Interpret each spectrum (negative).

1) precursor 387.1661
59.0138, 0.700 "C2H3O2-"
71.0138, 0.150 "C3H3O2-"
85.0295, 0.039 "C4H5O2-"
89.0245, 0.137 "C3H5O3-"
101.0245, 0.094 "C4H5O3-"
113.0244, 0.057 "C5H5O3-"
119.0349, 0.055 "C4H7O4-"
163.1129, 0.054 "C11H15O-"
207.1026, 0.105 "C12H15O3- loss of C6H12O6"
387.1661, 1.000 "precursor"
What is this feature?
Likely formula C18H28O9 ([M-H]-, ion C18H27O9-). CE 27.5.
Candidates for C18H28O9 [M-H]-, with the chance of each: 12:4+3O fatty acyl hexoside, O=C(O)CC1CCC(=O)C1CC=CCCOC1OC(CO)C(O)C(O)C1O: 30% | CC=CC(CC1C(=O)CCC1CC(=O)O)OC1OC(CO)C(O)C(O)C1O: 7% | beta-Glucopyranosyl-11-hydroxyjasmonic acid, CC(C=CCC1C(=O)CCC1CC(=O)O)OC1OC(CO)C(O)C(O)C1O: 5% | O=C(O)CC1CCC(=O)C1CC=CCCOC1C(CO)OC(O)C(O)C1O: 4% | CCC=CCC1C(=O)CC(OC2OC(CO)C(O)C(O)C2O)C1CC(=O)O: 4% | something else: 50%

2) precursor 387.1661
59.0138, 0.098 "C2H3O2-"
71.0138, 0.043 "C3H3O2-"
73.0294, 0.096 "C3H5O2-"
163.1130, 0.083 "C11H15O-"
164.0716, 0.071
181.1235, 0.667 "C11H17O2-"
182.1268, 0.045
225.1132, 1.000 "C12H17O4- loss of C6H10O5"
226.1166, 0.057
Best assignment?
Ion formula probably C18H27O9-. CE 27.5.

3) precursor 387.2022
59.0138, 1.000 "C2H3O2-"
71.0138, 0.676 "C3H3O2-"
73.0295, 0.084 "C3H5O2-"
85.0295, 0.166 "C4H5O2-"
89.0245, 0.646 "C3H5O3-"
95.0140, 0.046 "C5H3O2-"
101.0245, 0.395 "C4H5O3-"
113.0246, 0.281 "C5H5O3-"
118.9810, 0.079
119.0351, 0.269 "C4H7O4-"
143.0351, 0.049 "C6H7O4-"
161.0456, 0.171 "C6H9O5-"
179.0562, 0.065
189.1286, 0.248
207.1390, 0.079 "C13H19O2- loss of C6H12O6"
387.2027, 0.082 "precursor"
What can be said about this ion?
Level 3: related to the [M-H]- ion of 2-(6-hydroxy-2,6-dimethylocta-2,7-dienoxy)-6-(hydroxymethyl)oxane-3,4,5-triol, C=CC(C)(O)CCC=C(C)COC1OC(CO)C(O)C(O)C1O, with +C3H4O (+56.0262 Da). That gives C19H32O8 ([M-H]-). The link is tentative. CE 27.5.

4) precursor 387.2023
59.0138, 1.000 "C2H3O2-"
71.0138, 0.626 "C3H3O2-"
73.0295, 0.086 "C3H5O2-"
83.0139, 0.051 "C4H3O2-"
85.0295, 0.190 "C4H5O2-"
89.0245, 0.589 "C3H5O3-"
95.0138, 0.046 "C5H3O2-"
101.0245, 0.439 "C4H5O3-"
113.0245, 0.278 "C5H5O3-"
119.0350, 0.271 "C4H7O4-"
143.0352, 0.045 "C6H7O4-"
152.0844, 0.069
161.0456, 0.141 "C6H9O5-"
179.0560, 0.067
225.1498, 0.052 "C13H21O3- loss of C6H10O5"
387.2037, 0.573 "precursor"
Annotation?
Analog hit: 2-(6-hydroxy-2,6-dimethylocta-2,7-dienoxy)-6-(hydroxymethyl)oxane-3,4,5-triol | C=CC(C)(O)CCC=C(C)COC1OC(CO)C(O)C(O)C1O | [M-H]- | delta +56.0262 | +C3H4O. That gives C19H32O8 ([M-H]-). CE 27.5.

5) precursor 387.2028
55.0187, 0.031 "C3H3O-"
57.0344, 0.028 "C3H5O-"
59.0138, 0.220 "C2H3O2-"
61.9881, 0.048
71.0138, 0.174 "C3H3O2-"
73.0295, 0.086 "C3H5O2-"
83.0139, 0.058 "C4H3O2-"
85.0296, 0.124 "C4H5O2-"
86.0011, 0.014
87.0083, 0.013 "C3H3O3-"
89.0245, 0.033 "C3H5O3-"
99.0087, 0.025 "C4H3O3-"
99.0452, 0.011 "C5H7O2-"
101.0244, 0.167 "C4H5O3-"
113.0246, 0.061 "C5H5O3-"
141.0193, 0.010 "C6H5O4-"
186.9926, 0.010
225.1490, 0.035 "C13H21O3- loss of C6H10O5"
351.2171, 0.018
387.2023, 1.000 "precursor"
Identity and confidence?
The ion is C19H31O8-. CE 27.5.

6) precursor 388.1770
59.0138, 0.087 "C2H3O2-"
72.0091, 0.104 "C2H2NO2-"
147.0453, 0.374 "C9H7O2-"
161.0981, 0.043 "C11H13O-"
164.0716, 1.000 "C9H10NO2-"
165.0750, 0.042
190.0512, 0.063 "C10H8NO3- loss of C11H18O3"
370.1654, 0.105 "C21H24NO5- loss of H2O"
388.1762, 0.276 "precursor"
Best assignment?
Likely formula C21H27NO6 ([M-H]-, ion C21H26NO6-). Class: Carboxylic acids and derivatives. CE 27.5.

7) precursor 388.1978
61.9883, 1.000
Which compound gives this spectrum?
The ion is C18H30NO8-. CE 27.5.

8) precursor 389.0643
59.0136, 0.142 "C2H3O2-"
61.9883, 0.173
71.0137, 0.051 "C3H3O2-"
176.0116, 0.474
191.0351, 1.000 "C10H7O4- loss of C6H11ClO5"
192.0379, 0.055
Best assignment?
The ion is C16H18ClO9-. CE 27.5.

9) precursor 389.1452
59.0138, 1.000 "C2H3O2-"
107.0504, 0.056 "C7H7O-"
135.0453, 0.669 "C8H7O2-"
161.0455, 0.051 "C6H9O5-"
167.0712, 0.080 "C9H11O3-"
What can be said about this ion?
The ion is C17H25O10-. CE 27.5.

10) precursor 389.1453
59.0138, 1.000 "C2H3O2-"
107.0503, 0.056 "C7H7O-"
135.0452, 0.636 "C8H7O2-"
161.0455, 0.048 "C6H9O5-"
167.0713, 0.082 "C9H11O3-"
Best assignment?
Level 3: related to the [M+HCOO]- ion of Homovanillyl alcohol 4-O-glucoside, COc1cc(CCO)ccc1OC1OC(CO)C(O)C(O)C1O, with +CH2 (+14.0157 Da). So [M+HCOO]- of C16H24O8. The formula is firmer than the structure. CE 27.5.

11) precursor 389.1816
59.0138, 0.169 "C2H3O2-"
87.0089, 0.068 "C3H3O3-"
112.9881, 0.076 "C4HO4-"
113.0608, 0.059 "C6H9O2-"
143.1078, 0.062 "C8H15O2-"
164.0717, 0.083
165.0751, 0.059
257.1758, 1.000 "C14H25O4- loss of C4H4O5"
258.1794, 0.082
389.1796, 0.077 "precursor"
Annotation?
Ion formula probably C18H29O9-. CE 27.5.

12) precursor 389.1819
59.0138, 1.000 "C2H3O2-"
71.0138, 0.181 "C3H3O2-"
73.0295, 0.141 "C3H5O2-"
85.0297, 0.058 "C4H5O2-"
89.0248, 0.106 "C3H5O3-"
101.0244, 0.088 "C4H5O3-"
113.0245, 0.150 "C5H5O3-"
119.0351, 0.053 "C4H7O4-"
161.0461, 0.051 "C6H9O5-"
329.1605, 0.040 "C16H25O7- loss of C2H4O2"
389.1813, 0.050 "precursor"
Which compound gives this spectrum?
The ion is C18H29O9-. CE 27.5.

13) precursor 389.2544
57.0344, 0.015 "C3H5O-"
58.0059, 0.018
59.0138, 0.194 "C2H3O2-"
61.9882, 0.016
73.0294, 0.033 "C3H5O2-"
87.0449, 0.013 "C4H7O2-"
97.0661, 0.020 "C6H9O-"
121.1024, 0.050 "C9H13-"
125.0974, 0.044 "C8H13O-"
127.1127, 0.039 "C8H15O-"
135.0458, 0.026 "C8H7O2-"
139.1129, 0.016 "C9H15O-"
155.1078, 0.026 "C9H15O2-"
157.1231, 0.026 "C9H17O2-"
165.0552, 0.013 "C9H9O3-"
169.1233, 0.016 "C10H17O2-"
171.1030, 0.021 "C9H15O3-"
201.1132, 0.090 "C10H17O4- loss of C10H20O3"
223.0607, 0.013
293.2117, 0.017 "C18H29O3- loss of C2H8O4"
311.2228, 0.024 "C18H31O4- loss of C2H6O3"
329.2331, 0.070 "C18H33O5- loss of C2H4O2"
341.2338, 0.041 "C19H33O5- loss of CH4O2"
359.2440, 0.303 "C19H35O6- loss of CH2O"
360.2464, 0.028
371.2432, 0.100
389.2542, 1.000 "precursor"
What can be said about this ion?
The ion is C20H37O7-. CE 27.5.

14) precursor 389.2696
69.0346, 0.141 "C4H5O-"
87.0452, 0.422 "C4H7O2-"
301.2171, 0.084 "C20H29O2- loss of C4H8O2"
389.2695, 1.000 "precursor"
Which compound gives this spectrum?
C24H37O4- fits the precursor and fragments; [M-H]- of C24H38O4. Structure not assigned. CE 27.5.

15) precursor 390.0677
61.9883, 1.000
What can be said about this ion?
Formula only (level 4): ion C14H16NO12-; adduct uncertain. CE 27.5.

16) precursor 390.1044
61.9883, 1.000
193.0506, 0.050 "C10H9O4- loss of C5H11NO7"
Best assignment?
Precursor ion composition C15H20NO11-; no structure assigned. CE 27.5.

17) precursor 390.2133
61.9883, 1.000
135.0448, 0.044 "C8H7O2-"
161.0245, 0.045 "C9H5O3-"
Best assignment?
The ion is C18H32NO8-. CE 27.5.

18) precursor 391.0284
85.0295, 0.063 "C4H5O2-"
92.9279, 0.067
94.9252, 0.045
108.9019, 0.083
111.0088, 1.000 "C5H3O3-"
166.9752, 0.714 "C3H4O6P-"
192.9546, 0.059 "C4H2O7P- loss of C6H14O7"
210.9651, 1.000 "C4H4O8P- loss of C6H12O6"
Which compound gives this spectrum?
The ion is best explained as C10H16O14P-. CE 27.5.

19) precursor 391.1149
59.0138, 0.329 "C2H3O2-"
122.0613, 0.212 "C7H8NO-"
134.0375, 0.278 "C8H6O2-•"
146.0611, 0.087 "C9H8NO-"
148.0405, 0.132 "C8H6NO2-"
149.0607, 0.082 "C9H9O2-"
150.0560, 0.141 "C8H8NO2-"
160.0404, 0.310 "C9H6NO2-"
161.0481, 0.141 "C9H7NO2-•"
162.0558, 0.095 "C9H8NO2-"
178.0275, 0.145 "C9H6O4-•"
178.0510, 0.158 "C9H8NO3-"
193.0508, 0.631 "C10H9O4- loss of C8H10N2O4"
224.1089, 0.170 "C15H14NO- loss of C3H5NO7"
242.1189, 0.215 "C15H16NO2- loss of C3H3NO6"
243.1131, 0.198
252.0902, 0.336 "C15H12N2O2-•"
255.1140, 0.081 "C15H15N2O2- loss of C3H4O6"
267.1139, 1.000 "C16H15N2O2- loss of C2H4O6"
268.1188, 0.096
285.1246, 0.928 "C16H17N2O3- loss of C2H2O5"
303.1352, 0.169 "C16H19N2O4- loss of C2O4"
311.1038, 0.252 "C17H15N2O4- loss of CH4O4"
329.1141, 0.750 "C17H17N2O5- loss of CH2O3"
330.1176, 0.079
347.1247, 0.176 "C17H19N2O6- loss of CO2"
373.1038, 0.438 "C18H17N2O7- loss of H2O"
391.1150, 0.490 "precursor"
Annotation?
Likely formula C18H20N2O8 ([M-H]-, ion C18H19N2O8-). CE 27.5.

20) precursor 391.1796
61.9883, 0.051
79.9574, 0.143
80.9652, 0.041 "HO3S-"
95.9525, 0.040
96.9601, 1.000 "HO4S-"
293.2118, 0.049 "C18H29O3- loss of H2O4S"
311.2234, 0.053 "C18H31O4- loss of SO3"
391.1796, 0.609 "precursor"
Identity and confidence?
Likely formula C18H32O7S ([M-H]-, ion C18H31O7S-). CE 27.5.
Candidates for C18H32O7S [M-H]-, with the chance of each: CCCCCC(C=CC1OC1CCCCCCCC(=O)O)OS(=O)(=O)O (in silico): 9% | CCCCCC1OC1C=CC(CCCCCCCC(=O)O)OS(=O)(=O)O (in silico): 3% | something else: 88%

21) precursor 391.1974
59.0138, 1.000 "C2H3O2-"
71.0137, 0.055 "C3H3O2-"
89.0246, 0.076 "C3H5O3-"
What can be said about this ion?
The ion is C18H31O9-. Class: Fatty Acyls. CE 27.5.

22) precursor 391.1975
59.0138, 1.000 "C2H3O2-"
71.0138, 0.043 "C3H3O2-"
89.0244, 0.064 "C3H5O3-"
Which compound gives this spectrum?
The ion is C18H31O9-. CE 27.5.

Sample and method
Source given for the study: Sagittaria trifolia
Mass spectrometer: Q Exactive
Title: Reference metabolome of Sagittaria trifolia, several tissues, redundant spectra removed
